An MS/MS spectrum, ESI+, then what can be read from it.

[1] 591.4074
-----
> 83.0839|2 = C6H11+
> 169.0773|1
> 351.2685|1
> 591.4087|100 = precursor
-----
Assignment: C29H60NaO10+; most likely C29H60O10 as [M+Na]+. No structure assigned. This ion alone may not settle the call. Confidence 0.92. Eluted at 147 s.

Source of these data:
Organism or sample type: Antarctic bacteria
Acquired on: Agilent QTOF
Data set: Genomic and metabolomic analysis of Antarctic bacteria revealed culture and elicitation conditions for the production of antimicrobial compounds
Tags: Metabolome, Antarctic, Bacteria
